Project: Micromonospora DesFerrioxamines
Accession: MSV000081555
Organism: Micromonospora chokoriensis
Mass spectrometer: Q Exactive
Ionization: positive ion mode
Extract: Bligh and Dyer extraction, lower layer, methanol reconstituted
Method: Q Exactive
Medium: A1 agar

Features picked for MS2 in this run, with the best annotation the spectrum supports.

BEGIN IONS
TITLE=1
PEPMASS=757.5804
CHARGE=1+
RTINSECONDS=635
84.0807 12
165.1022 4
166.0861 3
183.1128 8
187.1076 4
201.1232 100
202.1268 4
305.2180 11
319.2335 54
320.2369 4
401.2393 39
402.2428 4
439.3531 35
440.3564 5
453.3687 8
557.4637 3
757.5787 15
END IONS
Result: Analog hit: a known compound | CCCCCCCCCCCCCC(=O)N(O)CCCCCNC(=O)CCC(=O)N(O)CCCCCNC(=O)CCC(=O)N(O)CCCCCN | [M+H]+ | delta +28.0313 | +C2H4. So [M+H]+ of C39H76N6O8. Likely change: C2H4 more (chain two carbons longer, or two methyls). Treat the relationship as a lead only.
Peak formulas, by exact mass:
- 757.5787: precursor
- 439.3531: C25H47N2O4+
- 401.2393: C18H33N4O6+
- 201.1232: C9H17N2O3+
- 183.1128: C9H15N2O2+
- 165.1022: C9H13N2O+

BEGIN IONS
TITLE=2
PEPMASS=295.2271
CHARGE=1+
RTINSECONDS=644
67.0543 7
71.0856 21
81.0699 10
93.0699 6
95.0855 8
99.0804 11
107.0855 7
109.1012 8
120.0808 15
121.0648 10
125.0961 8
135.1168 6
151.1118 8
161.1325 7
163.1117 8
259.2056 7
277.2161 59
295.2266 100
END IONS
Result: Tentative: FA 18:3;O (C18H30O3, [M+H]+).
Peak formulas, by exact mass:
- 295.2266: precursor
- 277.2161: C18H29O2+ (loss of H2O)
- 259.2056: C18H27O+ (loss of 2 H2O)
- 163.1117: C11H15O+
- 161.1325: C12H17+
- 151.1118: C10H15O+
- 135.1168: C10H15+
- 109.1012: C8H13+
- 107.0855: C8H11+
- 99.0804: C6H11O+
- 95.0855: C7H11+
- 93.0699: C7H9+
- 81.0699: C6H9+

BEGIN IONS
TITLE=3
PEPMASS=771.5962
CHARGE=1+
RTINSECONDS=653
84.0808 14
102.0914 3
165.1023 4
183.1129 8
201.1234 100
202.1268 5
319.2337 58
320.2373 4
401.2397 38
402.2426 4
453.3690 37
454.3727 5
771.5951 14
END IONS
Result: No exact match. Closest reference: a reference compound, CCCCCCCCCCCCCC(=O)N(O)CCCCCNC(=O)CCC(=O)N(O)CCCCCNC(=O)CCC(=O)N(O)CCCCCN ([M+H]+ 729.5484), shifted by +42.0470 (+C3H6). So [M+H]+ of C40H78N6O8. Most simply C3H6 more (longer chain), position undetermined. The link is tentative.
Peak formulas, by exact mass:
- 771.5951: precursor
- 453.3690: C26H49N2O4+
- 401.2397: C18H33N4O6+
- 201.1234: C9H17N2O3+
- 183.1129: C9H15N2O2+
- 165.1023: C9H13N2O+

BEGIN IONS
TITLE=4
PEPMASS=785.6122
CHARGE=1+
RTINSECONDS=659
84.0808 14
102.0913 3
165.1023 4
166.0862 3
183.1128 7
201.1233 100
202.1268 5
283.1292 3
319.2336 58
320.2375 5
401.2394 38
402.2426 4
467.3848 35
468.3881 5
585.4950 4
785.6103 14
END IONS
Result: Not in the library, but it fragments like a known compound (CCCCCCCCCCCCCC(=O)N(O)CCCCCNC(=O)CCC(=O)N(O)CCCCCNC(=O)CCC(=O)N(O)CCCCCN) offset by +56.0626 = +C4H8. Formula C41H80N6O8, [M+H]+. Suggests C4H8 more (longer chain). Treat the relationship as a lead only.
Peak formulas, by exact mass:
- 785.6103: precursor
- 467.3848: C27H51N2O4+
- 401.2394: C18H33N4O6+
- 201.1233: C9H17N2O3+
- 183.1128: C9H15N2O2+
- 165.1023: C9H13N2O+

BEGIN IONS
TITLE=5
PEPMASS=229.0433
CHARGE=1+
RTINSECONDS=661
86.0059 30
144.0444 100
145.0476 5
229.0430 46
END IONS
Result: Likely formula C12H8N2OS ([M+H]+, ion C12H9N2OS+).
Peak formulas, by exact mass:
- 229.0430: precursor
- 144.0444: C9H6NO+ (loss of C3H3NS)
- 86.0059: C3H4NS+
Structure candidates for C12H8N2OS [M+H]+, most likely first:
- Indothiazinone, O=C(c1nccs1)c1c[nH]c2ccccc12: 0.30
- O=C(c1cncs1)c1c[nH]c2ccccc12 (in silico): 0.06
- something else: 0.64

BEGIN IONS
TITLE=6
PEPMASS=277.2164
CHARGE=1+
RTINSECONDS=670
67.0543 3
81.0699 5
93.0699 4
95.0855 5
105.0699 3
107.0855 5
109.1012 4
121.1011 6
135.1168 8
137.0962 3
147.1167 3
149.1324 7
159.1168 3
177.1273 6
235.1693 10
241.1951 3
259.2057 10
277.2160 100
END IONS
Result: Ion formula C18H29O2+; adduct and structure open.
Peak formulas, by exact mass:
- 277.2160: precursor
- 259.2057: C18H27O+ (loss of H2O)
- 241.1951: C18H25+ (loss of 2 H2O)
- 235.1693: C15H23O2+ (loss of C3H6)
- 177.1273: C12H17O+
- 159.1168: C12H15+
- 149.1324: C11H17+
- 147.1167: C11H15+
- 137.0962: C9H13O+
- 135.1168: C10H15+
- 121.1011: C9H13+
- 109.1012: C8H13+
- 107.0855: C8H11+
- 105.0699: C8H9+
- 95.0855: C7H11+
- 93.0699: C7H9+
- 81.0699: C6H9+
- 67.0543: C5H7+

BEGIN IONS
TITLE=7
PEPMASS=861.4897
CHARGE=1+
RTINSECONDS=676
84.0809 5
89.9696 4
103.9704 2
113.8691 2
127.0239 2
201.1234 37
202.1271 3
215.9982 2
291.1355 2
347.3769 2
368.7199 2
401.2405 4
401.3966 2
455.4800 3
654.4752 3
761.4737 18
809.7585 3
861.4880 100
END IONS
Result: Not annotated.

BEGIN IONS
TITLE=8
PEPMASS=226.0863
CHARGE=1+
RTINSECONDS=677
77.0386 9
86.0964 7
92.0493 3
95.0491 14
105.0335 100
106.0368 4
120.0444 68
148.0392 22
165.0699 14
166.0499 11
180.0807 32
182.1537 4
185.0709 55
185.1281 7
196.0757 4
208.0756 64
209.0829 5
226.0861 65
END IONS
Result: Ion formula C14H12NO2+; adduct and structure open.
Peak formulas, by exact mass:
- 226.0861: precursor
- 208.0756: C14H10NO+ (loss of H2O)
- 196.0757: C13H10NO+ (loss of CH2O)
- 180.0807: C13H10N+ (loss of CH2O2)
- 165.0699: C13H9+ (loss of CH3NO2)
- 148.0392: C8H6NO2+ (loss of C6H6)
- 120.0444: C7H6NO+
- 105.0335: C7H5O+
- 95.0491: C6H7O+
- 77.0386: C6H5+

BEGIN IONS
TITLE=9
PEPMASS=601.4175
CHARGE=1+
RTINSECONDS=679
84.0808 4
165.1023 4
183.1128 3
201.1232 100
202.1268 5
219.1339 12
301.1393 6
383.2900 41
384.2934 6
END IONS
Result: Likely formula C30H56N4O8 ([M+H]+, ion C30H57N4O8+). Likely class: Fatty Acyls.
Peak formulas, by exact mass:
- 383.2900: C21H39N2O4+
- 301.1393: C13H21N2O6+
- 219.1339: C9H19N2O4+
- 201.1232: C9H17N2O3+
- 165.1023: C9H13N2O+
- 84.0808: C5H10N+
Structure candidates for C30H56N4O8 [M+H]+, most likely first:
- tenacibactin H, CC(C)CCCCCCCCC(=O)N(O)CCCCCNC(=O)CCC(=O)N(O)CCCCCNC(=O)CCC(=O)O: 0.09
- CCCCCCCCCCCC(=O)N(O)CCCCCNC(=O)CCC(=O)N(O)CCCCCNC(=O)CCC(=O)O (in silico): 0.03
- something else: 0.88

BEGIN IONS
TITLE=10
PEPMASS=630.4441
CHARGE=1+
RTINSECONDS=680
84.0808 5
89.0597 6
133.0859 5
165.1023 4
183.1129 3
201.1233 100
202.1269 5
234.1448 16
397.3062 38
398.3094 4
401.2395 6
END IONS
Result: Likely formula C31H59N5O8 ([M+H]+, ion C31H60N5O8+).
Peak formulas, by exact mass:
- 401.2395: C18H33N4O6+
- 397.3062: C22H41N2O4+
- 234.1448: C9H20N3O4+
- 201.1233: C9H17N2O3+
- 84.0808: C5H10N+
Structure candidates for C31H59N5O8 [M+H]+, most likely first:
- CC(C)CCCCCCCCCC(=O)N(O)CCCCCNC(=O)CCC(=O)N(O)CCCCCNC(=O)CCC(=O)NO (in silico): 0.14
- CCCCCCCCCCCCC(=O)N(O)CCCCCNC(=O)CCC(=O)N(O)CCCCCNC(=O)CCC(=O)NO (in silico): 0.07
- something else: 0.79

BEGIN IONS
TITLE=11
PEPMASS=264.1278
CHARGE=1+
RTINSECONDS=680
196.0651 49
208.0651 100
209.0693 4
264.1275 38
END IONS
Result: Likely formula C12H17N5S ([M+H]+, ion C12H18N5S+).
Peak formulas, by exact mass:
- 264.1275: precursor
- 208.0651: C8H10N5S+ (loss of C4H8)
- 196.0651: C7H10N5S+ (loss of C5H8)
Structure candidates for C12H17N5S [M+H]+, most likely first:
- CSc1nc(NCC=C(C)C)c2ncn(C)c2n1: 0.50
- CSc1nc(NCC=C(C)C)c2c(ncn2C)n1: 0.09
- CSc1nc(NCC=C(C)C)c2n[nH]c(C)c2n1: 0.03
- something else: 0.38

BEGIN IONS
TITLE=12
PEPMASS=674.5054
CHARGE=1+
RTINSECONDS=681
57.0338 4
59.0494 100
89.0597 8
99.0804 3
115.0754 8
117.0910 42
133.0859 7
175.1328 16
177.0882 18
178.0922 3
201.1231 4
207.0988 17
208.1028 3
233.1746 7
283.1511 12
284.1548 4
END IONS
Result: [M+NH4]+ of C33H68O12: PPG (11), CC(O)COC(C)COC(C)COC(C)COC(C)COC(C)COC(C)COC(C)COC(C)COC(C)COC(C)CO.
Peak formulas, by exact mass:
- 233.1746: C12H25O4+
- 175.1328: C9H19O3+
- 133.0859: C6H13O3+
- 117.0910: C6H13O2+
- 115.0754: C6H11O2+
- 89.0597: C4H9O2+ (piece *COC(C)CO)
- 59.0494: C3H7O+
Structure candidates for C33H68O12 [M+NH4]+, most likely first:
- PPG (11), CC(O)COC(C)COC(C)COC(C)COC(C)COC(C)COC(C)COC(C)COC(C)COC(C)COC(C)CO: 0.90
- something else: 0.10

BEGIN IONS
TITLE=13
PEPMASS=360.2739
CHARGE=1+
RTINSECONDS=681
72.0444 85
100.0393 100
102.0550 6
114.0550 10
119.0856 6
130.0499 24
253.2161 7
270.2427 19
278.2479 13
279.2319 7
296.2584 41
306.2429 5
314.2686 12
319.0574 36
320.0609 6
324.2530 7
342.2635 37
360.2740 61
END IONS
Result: Likely formula C19H37NO5 ([M+H]+, ion C19H38NO5+).
Peak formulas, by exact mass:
- 360.2740: precursor
- 342.2635: C19H36NO4+ (loss of H2O)
- 324.2530: C19H34NO3+ (loss of 2 H2O)
- 314.2686: C18H36NO3+ (loss of CH2O2)
- 306.2429: C19H32NO2+ (loss of 3 H2O)
- 296.2584: C18H34NO2+ (loss of CH2O2 + H2O)
- 279.2319: C18H31O2+ (loss of CH7NO3)
- 278.2479: C18H32NO+ (loss of CH6O4)
- 270.2427: C16H32NO2+ (loss of C3H6O3)
- 253.2161: C16H29O2+
- 130.0499: C5H8NO3+
- 119.0856: C9H11+
- 114.0550: C5H8NO2+
- 102.0550: C4H8NO2+
- 100.0393: C4H6NO2+
- 72.0444: C3H6NO+

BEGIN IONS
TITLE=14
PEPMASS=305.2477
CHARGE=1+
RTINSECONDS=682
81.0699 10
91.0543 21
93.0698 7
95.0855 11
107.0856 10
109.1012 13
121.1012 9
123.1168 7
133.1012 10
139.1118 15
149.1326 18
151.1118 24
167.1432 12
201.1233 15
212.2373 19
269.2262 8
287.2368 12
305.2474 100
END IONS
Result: Ion formula C20H33O2+; adduct and structure open.
Peak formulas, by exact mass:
- 305.2474: precursor
- 287.2368: C20H31O+ (loss of H2O)
- 269.2262: C20H29+ (loss of 2 H2O)
- 167.1432: C11H19O+
- 151.1118: C10H15O+
- 149.1326: C11H17+
- 139.1118: C9H15O+
- 133.1012: C10H13+
- 123.1168: C9H15+
- 121.1012: C9H13+
- 109.1012: C8H13+
- 107.0856: C8H11+
- 95.0855: C7H11+
- 93.0698: C7H9+
- 91.0543: C7H7+
- 81.0699: C6H9+

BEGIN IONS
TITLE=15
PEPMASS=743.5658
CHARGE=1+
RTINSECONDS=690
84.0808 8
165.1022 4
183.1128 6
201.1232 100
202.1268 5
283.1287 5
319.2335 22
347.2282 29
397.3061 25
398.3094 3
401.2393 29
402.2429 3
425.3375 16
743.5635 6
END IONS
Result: Likely formula C38H74N6O8 ([M+H]+, ion C38H75N6O8+). Likely class: Fatty Acyls.
Peak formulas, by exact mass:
- 743.5635: precursor
- 425.3375: C24H45N2O4+
- 401.2393: C18H33N4O6+
- 347.2282: C15H31N4O5+
- 319.2335: C14H31N4O4+
- 201.1232: C9H17N2O3+
- 183.1128: C9H15N2O2+
- 84.0808: C5H10N+
Structure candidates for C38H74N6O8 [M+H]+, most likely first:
- CC(C)CCCCCCCCCCCC(=O)N(O)CCCCCNC(=O)CCC(=O)N(O)CCCCCNC(=O)CCC(=O)N(O)CCCCCN: 0.30
- something else: 0.70

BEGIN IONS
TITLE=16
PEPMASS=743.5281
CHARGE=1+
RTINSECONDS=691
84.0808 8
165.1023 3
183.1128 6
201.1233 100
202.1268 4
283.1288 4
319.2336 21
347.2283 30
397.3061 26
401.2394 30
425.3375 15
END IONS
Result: Likely formula C37H70N6O9 ([M+H]+, ion C37H71N6O9+).
Peak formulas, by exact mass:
- 425.3375: C24H45N2O4+
- 401.2394: C18H33N4O6+
- 347.2283: C15H31N4O5+
- 319.2336: C14H31N4O4+
- 201.1233: C9H17N2O3+
- 183.1128: C9H15N2O2+
- 84.0808: C5H10N+

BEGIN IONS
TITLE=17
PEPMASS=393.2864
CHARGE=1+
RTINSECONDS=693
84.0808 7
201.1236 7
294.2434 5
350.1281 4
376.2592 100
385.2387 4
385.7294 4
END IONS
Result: Ion formula C21H37N4O3+; adduct and structure open.
Peak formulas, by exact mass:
- 376.2592: C21H34N3O3+ (loss of NH3)
- 294.2434: C18H32NO2+ (loss of C3H5N3O)
- 201.1236: C9H17N2O3+
- 84.0808: C5H10N+

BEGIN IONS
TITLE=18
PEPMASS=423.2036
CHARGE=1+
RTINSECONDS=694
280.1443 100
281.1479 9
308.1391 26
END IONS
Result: Likely formula C23H26N4O4 ([M+H]+, ion C23H27N4O4+).
Peak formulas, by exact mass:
- 308.1391: C18H18N3O2+
- 280.1443: C17H18N3O+
Structure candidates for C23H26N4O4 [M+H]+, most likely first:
- CCC(C)C(NC(=O)c1cc2c(cn1)[nH]c1ccccc12)C(=O)N1CCCC1C(=O)O: 0.18
- CC(C)CC(NC(=O)c1cc2c(cn1)[nH]c1ccccc12)C(=O)N1CCCC1C(=O)O: 0.15
- something else: 0.67

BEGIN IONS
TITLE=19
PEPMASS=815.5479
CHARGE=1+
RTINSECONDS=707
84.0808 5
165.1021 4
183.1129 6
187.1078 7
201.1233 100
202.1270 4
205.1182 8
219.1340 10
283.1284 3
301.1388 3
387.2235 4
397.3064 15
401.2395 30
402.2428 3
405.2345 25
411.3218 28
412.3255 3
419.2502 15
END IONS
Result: Level 4: C40H74N6O11 | [M+H]+.
Peak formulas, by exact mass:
- 219.1340: C9H19N2O4+
- 205.1182: C8H17N2O4+
- 201.1233: C9H17N2O3+
- 187.1078: C8H15N2O3+
- 183.1129: C9H15N2O2+
- 84.0808: C5H10N+

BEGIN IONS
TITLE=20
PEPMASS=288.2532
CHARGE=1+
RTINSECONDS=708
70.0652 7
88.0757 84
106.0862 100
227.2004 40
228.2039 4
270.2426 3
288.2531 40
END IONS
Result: Neutral formula C16H33NO3 ([M+H]+); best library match Lauryl diethanolamide, SMILES CCCCCCCCCCCC(=O)N(CCO)CCO. Branching and double-bond position are not determined by this spectrum.
Peak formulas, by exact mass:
- 288.2531: precursor
- 270.2426: C16H32NO2+ (loss of H2O)
- 227.2004: C14H27O2+ (loss of C2H7NO)
- 106.0862: C4H12NO2+
- 88.0757: C4H10NO+
- 70.0652: C4H8N+

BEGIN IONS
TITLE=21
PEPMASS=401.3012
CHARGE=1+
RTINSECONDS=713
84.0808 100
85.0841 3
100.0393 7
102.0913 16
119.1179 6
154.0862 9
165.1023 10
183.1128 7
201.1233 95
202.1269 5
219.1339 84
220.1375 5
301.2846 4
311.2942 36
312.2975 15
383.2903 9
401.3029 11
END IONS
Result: Best formula C21H40N2O5 as [M+H]+; not identified further.
Peak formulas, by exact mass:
- 401.3029: precursor
- 383.2903: C21H39N2O4+ (loss of H2O)
- 311.2942: C20H39O2+ (loss of CH2N2O3)
- 219.1339: C9H19N2O4+
- 201.1233: C9H17N2O3+
- 183.1128: C9H15N2O2+
- 165.1023: C9H13N2O+
- 154.0862: C8H12NO2+
- 119.1179: C5H15N2O+
- 102.0913: C5H12NO+
- 100.0393: C4H6NO2+
- 84.0808: C5H10N+

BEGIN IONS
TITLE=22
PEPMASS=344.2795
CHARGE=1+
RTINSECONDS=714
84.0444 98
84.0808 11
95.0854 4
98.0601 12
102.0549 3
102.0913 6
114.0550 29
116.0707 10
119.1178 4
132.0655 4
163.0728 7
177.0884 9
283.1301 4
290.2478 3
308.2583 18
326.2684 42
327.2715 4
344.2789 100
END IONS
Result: Tentative composition C19H38NO4+.
Peak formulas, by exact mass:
- 344.2789: precursor
- 326.2684: C19H36NO3+ (loss of H2O)
- 308.2583: C19H34NO2+ (loss of 2 H2O)
- 116.0707: C5H10NO2+
- 114.0550: C5H8NO2+
- 102.0913: C5H12NO+
- 98.0601: C5H8NO+
- 84.0808: C5H10N+
- 84.0444: C4H6NO+

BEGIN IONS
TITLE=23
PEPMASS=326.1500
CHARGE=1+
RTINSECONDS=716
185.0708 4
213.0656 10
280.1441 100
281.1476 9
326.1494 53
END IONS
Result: Likely formula C18H19N3O3 ([M+H]+, ion C18H20N3O3+).
Peak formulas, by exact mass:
- 326.1494: precursor
- 280.1441: C17H18N3O+ (loss of CH2O2)
- 213.0656: C12H9N2O2+
Structure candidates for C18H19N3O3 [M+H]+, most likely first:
- CC(C)CC(NC(=O)c1cc2c(cn1)[nH]c1ccccc12)C(=O)O: 0.09
- CCC(C)C(NC(=O)c1cc2c(cn1)[nH]c1ccccc12)C(=O)O: 0.05
- something else: 0.86

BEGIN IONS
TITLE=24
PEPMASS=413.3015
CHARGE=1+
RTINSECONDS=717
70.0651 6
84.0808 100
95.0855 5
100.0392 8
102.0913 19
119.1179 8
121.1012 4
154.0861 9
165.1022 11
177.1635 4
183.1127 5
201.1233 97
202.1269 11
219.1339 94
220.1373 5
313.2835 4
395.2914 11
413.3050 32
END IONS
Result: Likely formula C22H40N2O5 ([M+H]+, ion C22H41N2O5+).
Peak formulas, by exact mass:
- 413.3050: precursor
- 395.2914: C22H39N2O4+ (loss of H2O)
- 313.2835: C18H37N2O2+
- 219.1339: C9H19N2O4+
- 201.1233: C9H17N2O3+
- 183.1127: C9H15N2O2+
- 177.1635: C13H21+
- 165.1022: C9H13N2O+
- 154.0861: C8H12NO2+
- 121.1012: C9H13+
- 119.1179: C5H15N2O+
- 102.0913: C5H12NO+
- 100.0392: C4H6NO2+
- 95.0855: C7H11+
- 84.0808: C5H10N+
- 70.0651: C4H8N+

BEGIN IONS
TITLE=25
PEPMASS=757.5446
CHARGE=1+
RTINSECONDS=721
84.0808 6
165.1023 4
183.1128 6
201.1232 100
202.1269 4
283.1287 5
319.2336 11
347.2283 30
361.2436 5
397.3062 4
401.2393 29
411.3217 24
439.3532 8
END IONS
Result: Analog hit: a known compound | CCCCCCCCCCCCCC(=O)N(O)CCCCCNC(=O)CCC(=O)N(O)CCCCCNC(=O)CCC(=O)N(O)CCCCCN | [M+H]+ | delta +27.9949 | +CO. Formula C38H72N6O9, [M+H]+. The link is tentative.
Peak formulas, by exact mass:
- 401.2393: C18H33N4O6+
- 347.2283: C15H31N4O5+
- 201.1232: C9H17N2O3+
- 183.1128: C9H15N2O2+
- 165.1023: C9H13N2O+

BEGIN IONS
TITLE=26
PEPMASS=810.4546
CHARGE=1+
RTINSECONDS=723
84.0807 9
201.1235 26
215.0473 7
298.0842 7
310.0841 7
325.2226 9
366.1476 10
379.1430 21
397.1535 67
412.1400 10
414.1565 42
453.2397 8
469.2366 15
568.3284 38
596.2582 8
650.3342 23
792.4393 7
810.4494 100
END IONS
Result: Unassigned.

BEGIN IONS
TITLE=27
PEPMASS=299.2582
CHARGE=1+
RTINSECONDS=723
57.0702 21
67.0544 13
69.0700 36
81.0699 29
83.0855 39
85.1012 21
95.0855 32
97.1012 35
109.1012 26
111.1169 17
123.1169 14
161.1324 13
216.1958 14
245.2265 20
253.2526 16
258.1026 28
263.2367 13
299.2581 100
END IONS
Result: Ion formula C18H35O3+; adduct and structure open.
Peak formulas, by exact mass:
- 299.2581: precursor
- 263.2367: C18H31O+ (loss of 2 H2O)
- 253.2526: C17H33O+ (loss of CH2O2)
- 245.2265: C18H29+ (loss of 3 H2O)
- 161.1324: C12H17+
- 123.1169: C9H15+
- 111.1169: C8H15+
- 109.1012: C8H13+
- 97.1012: C7H13+
- 95.0855: C7H11+
- 85.1012: C6H13+
- 83.0855: C6H11+
- 81.0699: C6H9+
- 69.0700: C5H9+
- 67.0544: C5H7+
- 57.0702: C4H9+

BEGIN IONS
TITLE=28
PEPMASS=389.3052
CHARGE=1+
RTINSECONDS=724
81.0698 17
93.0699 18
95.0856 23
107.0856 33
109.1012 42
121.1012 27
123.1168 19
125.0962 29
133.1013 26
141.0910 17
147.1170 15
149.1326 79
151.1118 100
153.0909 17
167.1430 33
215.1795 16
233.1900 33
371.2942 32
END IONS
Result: Ion formula C25H41O3+; adduct and structure open.
Peak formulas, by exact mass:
- 371.2942: C25H39O2+ (loss of H2O)
- 233.1900: C16H25O+
- 215.1795: C16H23+
- 167.1430: C11H19O+
- 153.0909: C9H13O2+
- 151.1118: C10H15O+
- 149.1326: C11H17+
- 147.1170: C11H15+
- 141.0910: C8H13O2+
- 133.1013: C10H13+
- 125.0962: C8H13O+
- 123.1168: C9H15+
- 121.1012: C9H13+
- 109.1012: C8H13+
- 107.0856: C8H11+
- 95.0856: C7H11+
- 93.0699: C7H9+
- 81.0698: C6H9+

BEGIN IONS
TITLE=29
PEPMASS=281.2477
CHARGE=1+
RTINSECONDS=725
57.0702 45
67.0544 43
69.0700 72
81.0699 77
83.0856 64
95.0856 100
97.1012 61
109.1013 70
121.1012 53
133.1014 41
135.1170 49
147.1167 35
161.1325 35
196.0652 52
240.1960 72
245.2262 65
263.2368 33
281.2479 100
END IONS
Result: Ion formula C18H33O2+; adduct and structure open.
Peak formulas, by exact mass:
- 281.2479: precursor
- 263.2368: C18H31O+ (loss of H2O)
- 245.2262: C18H29+ (loss of 2 H2O)
- 147.1167: C11H15+
- 135.1170: C10H15+
- 133.1014: C10H13+
- 121.1012: C9H13+
- 109.1013: C8H13+
- 97.1012: C7H13+
- 95.0856: C7H11+
- 83.0856: C6H11+
- 81.0699: C6H9+
- 69.0700: C5H9+
- 67.0544: C5H7+
- 57.0702: C4H9+
